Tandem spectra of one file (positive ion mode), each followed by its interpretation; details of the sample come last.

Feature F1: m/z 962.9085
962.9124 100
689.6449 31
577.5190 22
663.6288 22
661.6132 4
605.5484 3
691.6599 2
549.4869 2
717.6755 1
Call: [M+NH4]+ of TG 58:1, C61H116O6 (rule-based lipid annotation). Only the total of carbons and double bonds is known. Elutes at 692 s.
Peaks:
549.4869 C35H65O4+
577.5190 C37H69O4+
605.5484 C39H73O4+
661.6132 C43H81O4+
663.6288 C43H83O4+
689.6449 C45H85O4+
691.6599 C45H87O4+
962.9124 C61H120NO6+ (precursor)

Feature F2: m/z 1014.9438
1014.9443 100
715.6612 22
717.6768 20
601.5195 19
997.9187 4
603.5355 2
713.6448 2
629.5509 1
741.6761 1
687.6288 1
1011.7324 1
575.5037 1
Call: [M+NH4]+ of TG 62:3, C65H120O6 (rule-based lipid annotation). Elutes at 696 s.
Peaks:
601.5195 C39H69O4+
603.5355 C39H71O4+
629.5509 C41H73O4+
687.6288 C45H83O4+
713.6448 C47H85O4+
715.6612 C47H87O4+
717.6768 C47H89O4+
741.6761 C49H89O4+
997.9187 C65H121O6+ (loss of NH3)
1014.9443 C65H124NO6+ (precursor)

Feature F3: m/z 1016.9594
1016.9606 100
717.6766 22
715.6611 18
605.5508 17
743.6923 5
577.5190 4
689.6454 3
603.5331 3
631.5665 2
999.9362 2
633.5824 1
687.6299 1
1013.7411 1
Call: [M+NH4]+ of TG 62:2, C65H122O6 (rule-based lipid annotation). Elutes at 704 s.
Peaks:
577.5190 C37H69O4+
603.5331 C39H71O4+
605.5508 C39H73O4+
631.5665 C41H75O4+
633.5824 C41H77O4+
687.6299 C45H83O4+
689.6454 C45H85O4+
715.6611 C47H87O4+
717.6766 C47H89O4+
743.6923 C49H91O4+
999.9362 C65H123O6+ (loss of NH3)
1016.9606 C65H126NO6+ (precursor)

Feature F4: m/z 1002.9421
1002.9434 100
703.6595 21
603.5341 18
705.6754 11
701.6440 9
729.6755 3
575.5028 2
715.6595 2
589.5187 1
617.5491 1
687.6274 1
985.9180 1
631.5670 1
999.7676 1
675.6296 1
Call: Level 3: TG 61:2 | C64H120O6 | [M+NH4]+. Elutes at 701 s.
Peaks:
575.5028 C37H67O4+
589.5187 C38H69O4+
603.5341 C39H71O4+
617.5491 C40H73O4+
631.5670 C41H75O4+
687.6274 C45H83O4+
701.6440 C46H85O4+
703.6595 C46H87O4+
705.6754 C46H89O4+
715.6595 C47H87O4+
729.6755 C48H89O4+
985.9180 C64H121O6+ (loss of NH3)
1002.9434 C64H124NO6+ (precursor)

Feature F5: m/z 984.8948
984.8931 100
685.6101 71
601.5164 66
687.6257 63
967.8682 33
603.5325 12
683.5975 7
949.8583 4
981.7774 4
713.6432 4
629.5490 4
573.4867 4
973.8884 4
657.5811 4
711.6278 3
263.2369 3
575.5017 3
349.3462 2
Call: triacylglycerol; TG 60:4; C63H114O6; [M+NH4]+. Elutes at 662 s.
Peaks:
263.2369 C18H31O+
573.4867 C37H65O4+
601.5164 C39H69O4+
603.5325 C39H71O4+
629.5490 C41H73O4+
657.5811 C43H77O4+
683.5975 C45H79O4+
685.6101 C45H81O4+
687.6257 C45H83O4+
711.6278 C47H83O4+
713.6432 C47H85O4+
949.8583 C63H113O5+ (loss of H2O + NH3)
967.8682 C63H115O6+ (loss of NH3)
984.8931 C63H118NO6+ (precursor)

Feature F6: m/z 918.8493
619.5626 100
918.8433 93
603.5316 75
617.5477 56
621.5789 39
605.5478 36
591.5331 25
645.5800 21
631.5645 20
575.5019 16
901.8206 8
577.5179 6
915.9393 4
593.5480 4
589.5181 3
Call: triacylglycerol; TG 55:2; C58H108O6; [M+NH4]+. Only the total of carbons and double bonds is known. Elutes at 652 s.
Peaks:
575.5019 C37H67O4+
577.5179 C37H69O4+
591.5331 C38H71O4+
603.5316 C39H71O4+
605.5478 C39H73O4+
617.5477 C40H73O4+
619.5626 C40H75O4+
621.5789 C40H77O4+
631.5645 C41H75O4+
645.5800 C42H77O4+
901.8206 C58H109O6+ (loss of NH3)
918.8433 C58H112NO6+ (precursor)

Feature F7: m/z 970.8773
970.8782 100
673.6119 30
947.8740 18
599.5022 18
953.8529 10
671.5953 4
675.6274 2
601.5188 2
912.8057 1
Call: [M+NH4]+ of TG 59:4, C62H112O6 (rule-based lipid annotation). Elutes at 659 s.
Peaks:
599.5022 C39H67O4+
601.5188 C39H69O4+
671.5953 C44H79O4+
673.6119 C44H81O4+
675.6274 C44H83O4+
953.8529 C62H113O6+ (loss of NH3)
970.8782 C62H116NO6+ (precursor)

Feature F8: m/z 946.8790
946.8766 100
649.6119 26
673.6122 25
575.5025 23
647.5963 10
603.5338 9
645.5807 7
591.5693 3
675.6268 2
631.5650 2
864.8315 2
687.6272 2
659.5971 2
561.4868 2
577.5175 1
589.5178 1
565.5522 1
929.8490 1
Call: [M+NH4]+ of TG 57:2, C60H112O6 (rule-based lipid annotation). Sum composition; the individual chains are not resolved. Elutes at 669 s.
Peaks:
561.4868 C36H65O4+
575.5025 C37H67O4+
577.5175 C37H69O4+
589.5178 C38H69O4+
591.5693 C39H75O3+
603.5338 C39H71O4+
631.5650 C41H75O4+
645.5807 C42H77O4+
647.5963 C42H79O4+
649.6119 C42H81O4+
659.5971 C43H79O4+
673.6122 C44H81O4+
675.6268 C44H83O4+
687.6272 C45H83O4+
929.8490 C60H113O6+ (loss of NH3)
946.8766 C60H116NO6+ (precursor)

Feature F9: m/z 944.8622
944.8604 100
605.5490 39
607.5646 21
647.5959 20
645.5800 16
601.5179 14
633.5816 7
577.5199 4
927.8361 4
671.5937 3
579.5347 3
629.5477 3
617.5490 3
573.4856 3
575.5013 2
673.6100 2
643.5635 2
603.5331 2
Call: Level 3: TG 57:3 | C60H110O6 | [M+NH4]+. Elutes at 657 s.
Peaks:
573.4856 C37H65O4+
575.5013 C37H67O4+
577.5199 C37H69O4+
579.5347 C37H71O4+
601.5179 C39H69O4+
603.5331 C39H71O4+
605.5490 C39H73O4+
607.5646 C39H75O4+
617.5490 C40H73O4+
629.5477 C41H73O4+
633.5816 C41H77O4+
643.5635 C42H75O4+
645.5800 C42H77O4+
647.5959 C42H79O4+
671.5937 C44H79O4+
673.6100 C44H81O4+
927.8361 C60H111O6+ (loss of NH3)
944.8604 C60H114NO6+ (precursor)

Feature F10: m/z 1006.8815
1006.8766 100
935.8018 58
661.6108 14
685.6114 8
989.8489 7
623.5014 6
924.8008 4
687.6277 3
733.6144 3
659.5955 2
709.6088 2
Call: [M+NH4]+ of TG 62:7, C65H112O6 (rule-based lipid annotation). Elutes at 652 s.
Peaks:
623.5014 C41H67O4+
661.6108 C43H81O4+
685.6114 C45H81O4+
687.6277 C45H83O4+
733.6144 C49H81O4+
924.8008 C59H106NO6+ (loss of C6H10)
935.8018 C61H107O6+ (loss of C4H9N)
989.8489 C65H113O6+ (loss of NH3)
1006.8766 C65H116NO6+ (precursor)

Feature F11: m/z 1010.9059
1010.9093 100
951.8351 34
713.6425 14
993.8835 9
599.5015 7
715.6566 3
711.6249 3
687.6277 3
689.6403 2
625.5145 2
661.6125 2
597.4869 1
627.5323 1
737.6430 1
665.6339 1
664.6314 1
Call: Lipid: TG 62:5 (C65H116O6, [M+NH4]+). Elutes at 669 s.
Peaks:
597.4869 C39H65O4+
599.5015 C39H67O4+
661.6125 C43H81O4+
687.6277 C45H83O4+
711.6249 C47H83O4+
713.6425 C47H85O4+
715.6566 C47H87O4+
951.8351 C62H111O6+ (loss of C3H9N)
993.8835 C65H117O6+ (loss of NH3)
1010.9093 C65H120NO6+ (precursor)

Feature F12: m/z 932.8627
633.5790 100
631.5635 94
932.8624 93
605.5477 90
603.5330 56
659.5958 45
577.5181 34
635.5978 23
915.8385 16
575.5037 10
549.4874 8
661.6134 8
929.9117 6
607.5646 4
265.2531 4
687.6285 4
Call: Level 3: TG 56:2 | C59H110O6 | [M+NH4]+. Only the total of carbons and double bonds is known. Elutes at 659 s.
Peaks:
549.4874 C35H65O4+
575.5037 C37H67O4+
577.5181 C37H69O4+
603.5330 C39H71O4+
605.5477 C39H73O4+
607.5646 C39H75O4+
631.5635 C41H75O4+
633.5790 C41H77O4+
635.5978 C41H79O4+
659.5958 C43H79O4+
661.6134 C43H81O4+
915.8385 C59H111O6+ (loss of NH3)
932.8624 C59H114NO6+ (precursor)

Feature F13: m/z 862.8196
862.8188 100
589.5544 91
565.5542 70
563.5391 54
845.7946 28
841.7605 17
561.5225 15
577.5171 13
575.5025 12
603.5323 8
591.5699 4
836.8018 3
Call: Tentative: TG O-52:2 (C55H104O5, [M+NH4]+). Only the total of carbons and double bonds is known. (ether triacylglycerol). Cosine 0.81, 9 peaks. Elutes at 656 s.
Peaks:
561.5225 C37H69O3+
563.5391 C37H71O3+
565.5542 C37H73O3+
577.5171 C37H69O4+
589.5544 C39H73O3+
845.7946 C55H105O5+ (loss of NH3)
862.8188 C55H108NO5+ (precursor)

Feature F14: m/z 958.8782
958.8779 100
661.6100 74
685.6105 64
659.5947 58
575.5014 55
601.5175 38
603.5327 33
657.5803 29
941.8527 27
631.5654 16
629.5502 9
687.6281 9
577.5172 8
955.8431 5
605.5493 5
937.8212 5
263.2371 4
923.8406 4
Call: Level 3: TG 58:3 | C61H112O6 | [M+NH4]+. Elutes at 662 s.
Peaks:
263.2371 C18H31O+
575.5014 C37H67O4+
577.5172 C37H69O4+
601.5175 C39H69O4+
603.5327 C39H71O4+
605.5493 C39H73O4+
629.5502 C41H73O4+
631.5654 C41H75O4+
657.5803 C43H77O4+
659.5947 C43H79O4+
661.6100 C43H81O4+
685.6105 C45H81O4+
687.6281 C45H83O4+
923.8406 C61H111O5+ (loss of H2O + NH3)
941.8527 C61H113O6+ (loss of NH3)
958.8779 C61H116NO6+ (precursor)

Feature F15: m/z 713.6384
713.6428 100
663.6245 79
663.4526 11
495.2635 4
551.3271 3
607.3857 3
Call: No confident match or formula. Elutes at 678 s.

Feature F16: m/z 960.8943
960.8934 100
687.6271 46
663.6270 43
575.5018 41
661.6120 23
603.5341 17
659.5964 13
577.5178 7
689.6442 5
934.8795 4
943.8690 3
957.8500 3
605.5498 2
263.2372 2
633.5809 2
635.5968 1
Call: [M+NH4]+ of TG 58:2, C61H114O6 (rule-based lipid annotation). Sum composition; the individual chains are not resolved. Elutes at 676 s.
Peaks:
263.2372 C18H31O+
575.5018 C37H67O4+
577.5178 C37H69O4+
603.5341 C39H71O4+
605.5498 C39H73O4+
659.5964 C43H79O4+
661.6120 C43H81O4+
663.6270 C43H83O4+
687.6271 C45H83O4+
689.6442 C45H85O4+
934.8795 C59H116NO6+ (loss of C2H2)
943.8690 C61H115O6+ (loss of NH3)
960.8934 C61H118NO6+ (precursor)

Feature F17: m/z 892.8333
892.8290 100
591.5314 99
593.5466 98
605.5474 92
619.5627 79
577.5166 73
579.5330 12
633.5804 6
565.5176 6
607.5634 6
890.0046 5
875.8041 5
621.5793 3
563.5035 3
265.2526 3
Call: [M+NH4]+ of TG 53:1, C56H106O6 (rule-based lipid annotation). Sum composition; the individual chains are not resolved. Elutes at 651 s.
Peaks:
565.5176 C36H69O4+
577.5166 C37H69O4+
579.5330 C37H71O4+
591.5314 C38H71O4+
605.5474 C39H73O4+
607.5634 C39H75O4+
619.5627 C40H75O4+
633.5804 C41H77O4+
875.8041 C56H107O6+ (loss of NH3)
892.8290 C56H110NO6+ (precursor)

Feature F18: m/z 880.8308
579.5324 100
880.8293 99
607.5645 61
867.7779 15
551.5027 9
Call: [M+NH4]+ of TG 52:0, C55H106O6 (rule-based lipid annotation). Elutes at 657 s.
Peaks:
551.5027 C35H67O4+
579.5324 C37H71O4+
607.5645 C39H75O4+
880.8293 C55H110NO6+ (precursor)

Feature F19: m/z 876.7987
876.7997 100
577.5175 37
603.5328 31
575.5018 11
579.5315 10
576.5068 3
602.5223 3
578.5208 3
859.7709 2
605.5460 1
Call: Level 3: TG 52:2 | C55H102O6 | [M+NH4]+. Sum composition; the individual chains are not resolved. Elutes at 729 s.
Peaks:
575.5018 C37H67O4+
577.5175 C37H69O4+
579.5315 C37H71O4+
603.5328 C39H71O4+
859.7709 C55H103O6+ (loss of NH3)
876.7997 C55H106NO6+ (precursor)

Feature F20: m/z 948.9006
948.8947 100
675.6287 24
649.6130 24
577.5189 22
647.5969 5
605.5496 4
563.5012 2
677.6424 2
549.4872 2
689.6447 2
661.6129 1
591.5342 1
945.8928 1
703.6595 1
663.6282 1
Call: triacylglycerol; TG 57:1; C60H114O6; [M+NH4]+. Only the total of carbons and double bonds is known. Elutes at 683 s.
Peaks:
549.4872 C35H65O4+
563.5012 C36H67O4+
577.5189 C37H69O4+
591.5342 C38H71O4+
605.5496 C39H73O4+
647.5969 C42H79O4+
649.6130 C42H81O4+
661.6129 C43H81O4+
675.6287 C44H83O4+
677.6424 C44H85O4+
689.6447 C45H85O4+
948.8947 C60H118NO6+ (precursor)

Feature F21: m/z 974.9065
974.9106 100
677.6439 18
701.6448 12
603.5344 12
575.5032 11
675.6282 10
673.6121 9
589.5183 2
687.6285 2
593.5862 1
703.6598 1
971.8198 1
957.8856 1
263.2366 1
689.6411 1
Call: Level 3: TG 59:2 | C62H116O6 | [M+NH4]+. Elutes at 684 s.
Peaks:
575.5032 C37H67O4+
589.5183 C38H69O4+
593.5862 C39H77O3+
603.5344 C39H71O4+
673.6121 C44H81O4+
675.6282 C44H83O4+
677.6439 C44H85O4+
687.6285 C45H83O4+
701.6448 C46H85O4+
703.6598 C46H87O4+
957.8856 C62H117O6+ (loss of NH3)
974.9106 C62H120NO6+ (precursor)

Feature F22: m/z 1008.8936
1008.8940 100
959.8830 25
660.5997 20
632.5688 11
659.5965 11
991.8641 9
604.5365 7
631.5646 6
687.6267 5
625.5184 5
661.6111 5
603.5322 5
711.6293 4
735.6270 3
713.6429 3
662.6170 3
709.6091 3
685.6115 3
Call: [M+NH4]+ of TG 62:6, C65H114O6 (rule-based lipid annotation). Elutes at 657 s.
Peaks:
603.5322 C39H71O4+
625.5184 C41H69O4+
631.5646 C41H75O4+
659.5965 C43H79O4+
661.6111 C43H81O4+
685.6115 C45H81O4+
687.6267 C45H83O4+
709.6091 C47H81O4+
711.6293 C47H83O4+
713.6429 C47H85O4+
735.6270 C49H83O4+
991.8641 C65H115O6+ (loss of NH3)
1008.8940 C65H118NO6+ (precursor)

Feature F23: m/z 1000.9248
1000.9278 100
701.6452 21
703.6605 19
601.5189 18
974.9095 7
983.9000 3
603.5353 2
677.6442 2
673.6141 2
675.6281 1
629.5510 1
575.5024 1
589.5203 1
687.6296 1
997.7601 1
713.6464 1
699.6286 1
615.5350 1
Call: Composition C64H122NO6+; not identified further. Likely class: Glycerolipids. Elutes at 685 s.
Peaks:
575.5024 C37H67O4+
589.5203 C38H69O4+
601.5189 C39H69O4+
603.5353 C39H71O4+
629.5510 C41H73O4+
673.6141 C44H81O4+
675.6281 C44H83O4+
677.6442 C44H85O4+
687.6296 C45H83O4+
701.6452 C46H85O4+
703.6605 C46H87O4+
974.9095 C62H120NO6+ (loss of C2H2)
983.9000 C64H119O6+ (loss of NH3)
1000.9278 C64H122NO6+ (precursor)

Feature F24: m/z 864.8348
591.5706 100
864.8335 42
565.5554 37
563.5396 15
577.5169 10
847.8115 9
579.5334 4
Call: Tentative composition C55H110NO5+. Elutes at 669 s.
Peaks:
563.5396 C37H71O3+
565.5554 C37H73O3+
579.5334 C37H71O4+
591.5706 C39H75O3+
847.8115 C55H107O5+ (loss of NH3)
864.8335 C55H110NO5+ (precursor)

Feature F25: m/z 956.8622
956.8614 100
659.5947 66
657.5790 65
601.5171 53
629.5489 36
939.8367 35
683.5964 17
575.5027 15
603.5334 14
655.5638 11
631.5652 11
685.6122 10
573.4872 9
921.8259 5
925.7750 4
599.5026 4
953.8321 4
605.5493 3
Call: Level 3: TG 58:4 | C61H110O6 | [M+NH4]+. Sum composition; the individual chains are not resolved. Elutes at 649 s.
Peaks:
573.4872 C37H65O4+
575.5027 C37H67O4+
599.5026 C39H67O4+
601.5171 C39H69O4+
603.5334 C39H71O4+
605.5493 C39H73O4+
629.5489 C41H73O4+
631.5652 C41H75O4+
655.5638 C43H75O4+
657.5790 C43H77O4+
659.5947 C43H79O4+
683.5964 C45H79O4+
685.6122 C45H81O4+
921.8259 C61H109O5+ (loss of H2O + NH3)
939.8367 C61H111O6+ (loss of NH3)
956.8614 C61H114NO6+ (precursor)

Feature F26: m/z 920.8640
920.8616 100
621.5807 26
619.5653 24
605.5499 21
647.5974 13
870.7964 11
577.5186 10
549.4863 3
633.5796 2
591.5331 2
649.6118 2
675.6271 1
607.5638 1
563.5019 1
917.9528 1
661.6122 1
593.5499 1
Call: triacylglycerol; TG 55:1; C58H110O6; [M+NH4]+. Only the total of carbons and double bonds is known. Elutes at 667 s.
Peaks:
549.4863 C35H65O4+
563.5019 C36H67O4+
577.5186 C37H69O4+
591.5331 C38H71O4+
605.5499 C39H73O4+
607.5638 C39H75O4+
619.5653 C40H75O4+
621.5807 C40H77O4+
633.5796 C41H77O4+
647.5974 C42H79O4+
649.6118 C42H81O4+
675.6271 C44H83O4+
920.8616 C58H114NO6+ (precursor)

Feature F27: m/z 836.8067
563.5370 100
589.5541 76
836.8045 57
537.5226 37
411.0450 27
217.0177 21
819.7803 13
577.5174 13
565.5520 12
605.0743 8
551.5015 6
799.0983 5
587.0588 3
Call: Tentative composition C53H106NO5+. Elutes at 656 s.
Peaks:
537.5226 C35H69O3+
551.5015 C35H67O4+
563.5370 C37H71O3+
819.7803 C53H103O5+ (loss of NH3)
836.8045 C53H106NO5+ (precursor)

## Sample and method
Organism: Rattus norvegicus
Preparation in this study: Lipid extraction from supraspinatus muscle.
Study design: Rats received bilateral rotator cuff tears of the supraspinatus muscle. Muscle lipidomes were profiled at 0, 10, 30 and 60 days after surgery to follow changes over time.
Time: 30 days after surgery
Material: supraspinatus muscle
Setting: left shoulder
Health: rotator cuff tear
Title: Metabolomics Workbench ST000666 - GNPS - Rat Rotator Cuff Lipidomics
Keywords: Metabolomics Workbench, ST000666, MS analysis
